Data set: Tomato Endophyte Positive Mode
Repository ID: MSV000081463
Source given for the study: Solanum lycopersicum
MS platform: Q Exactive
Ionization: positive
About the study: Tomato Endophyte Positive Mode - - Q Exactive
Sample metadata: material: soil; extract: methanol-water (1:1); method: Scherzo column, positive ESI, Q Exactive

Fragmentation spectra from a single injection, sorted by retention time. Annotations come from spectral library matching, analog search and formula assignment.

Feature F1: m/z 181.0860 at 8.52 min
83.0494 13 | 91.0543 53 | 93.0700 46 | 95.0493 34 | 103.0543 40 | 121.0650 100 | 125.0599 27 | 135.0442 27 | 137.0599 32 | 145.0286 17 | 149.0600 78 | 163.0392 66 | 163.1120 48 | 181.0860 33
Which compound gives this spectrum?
Composition C10H13O3+; not identified further.
Peak assignments: 181.0860 = precursor | 149.0600 = C9H9O2+ | 137.0599 = C8H9O2+ | 135.0442 = C8H7O2+ | 125.0599 = C7H9O2+ | 121.0650 = C8H9O+ | 103.0543 = C8H7+ | 95.0493 = C6H7O+ | 93.0700 = C7H9+ | 91.0543 = C7H7+ | 83.0494 = C5H7O+

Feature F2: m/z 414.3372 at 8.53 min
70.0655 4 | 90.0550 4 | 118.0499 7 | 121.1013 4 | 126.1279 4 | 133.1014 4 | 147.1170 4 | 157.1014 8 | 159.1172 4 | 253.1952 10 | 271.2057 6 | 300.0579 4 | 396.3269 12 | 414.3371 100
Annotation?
Tentative: Solasodine (C27H43NO2, [M+H]+), C1CC(C)CNC12OC1CC3C4CC=C5CC(O)CCC5(C)C4CCC3(C)C1C2C, or a close isomer. Compound class: Lipids and lipid-like molecules > Steroids and steroid derivatives.
Peak assignments: 414.3371 = precursor | 396.3269 = C27H42NO+ | 271.2057 = C19H27O+ | 253.1952 = C19H25+ | 159.1172 = C12H15+ | 157.1014 = C12H13+ | 147.1170 = C11H15+ | 133.1014 = C10H13+ | 126.1279 = C8H16N+ | 121.1013 = C9H13+ | 70.0655 = C4H8N+

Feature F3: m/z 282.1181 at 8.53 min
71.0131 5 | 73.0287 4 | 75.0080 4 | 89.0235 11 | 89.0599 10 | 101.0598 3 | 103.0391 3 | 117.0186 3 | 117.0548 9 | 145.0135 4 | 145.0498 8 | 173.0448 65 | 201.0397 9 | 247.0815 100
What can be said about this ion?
Ion C10H20NO8+, likely [M+NH4]+ of C10H16O8; structure open.
Peak assignments: 247.0815 = C10H15O7+ | 201.0397 = C8H9O6+ | 173.0448 = C7H9O5+ | 145.0498 = C6H9O4+ | 145.0135 = C5H5O5+ | 117.0548 = C5H9O3+ | 89.0599 = C4H9O2+ | 89.0235 = C3H5O3+ | 73.0287 = C3H5O2+ | 71.0131 = C3H3O2+

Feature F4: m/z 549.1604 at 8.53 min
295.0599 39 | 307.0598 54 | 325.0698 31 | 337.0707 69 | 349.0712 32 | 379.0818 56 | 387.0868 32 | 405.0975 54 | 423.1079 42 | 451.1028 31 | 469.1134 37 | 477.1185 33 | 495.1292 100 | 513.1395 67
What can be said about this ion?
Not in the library, but it fragments like Isoviolanthin (CC1OC(c2c(O)c(C3OC(CO)C(O)C(O)C3O)c3oc(-c4ccc(O)cc4)cc(=O)c3c2O)C(O)C(O)C1O) offset by -30.0106 = -CH2O. That gives C26H28O13 ([M+H]+).
Peak assignments: 513.1395 = C26H25O11+ | 495.1292 = C26H23O10+ | 477.1185 = C26H21O9+ | 469.1134 = C24H21O10+ | 451.1028 = C24H19O9+ | 423.1079 = C23H19O8+ | 405.0975 = C23H17O7+ | 387.0868 = C23H15O6+ | 337.0707 = C19H13O6+ | 325.0698 = C18H13O6+ | 307.0598 = C18H11O5+ | 295.0599 = C17H11O5+

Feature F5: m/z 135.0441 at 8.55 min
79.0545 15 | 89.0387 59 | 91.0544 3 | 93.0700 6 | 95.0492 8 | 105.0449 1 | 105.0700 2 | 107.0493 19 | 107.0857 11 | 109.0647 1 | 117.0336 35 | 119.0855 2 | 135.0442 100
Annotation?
Composition C8H7O2+; not identified further.
Peak assignments: 135.0442 = precursor | 117.0336 = C8H5O+ | 107.0493 = C7H7O+ | 91.0544 = C7H7+ | 89.0387 = C7H5+ | 79.0545 = C6H7+
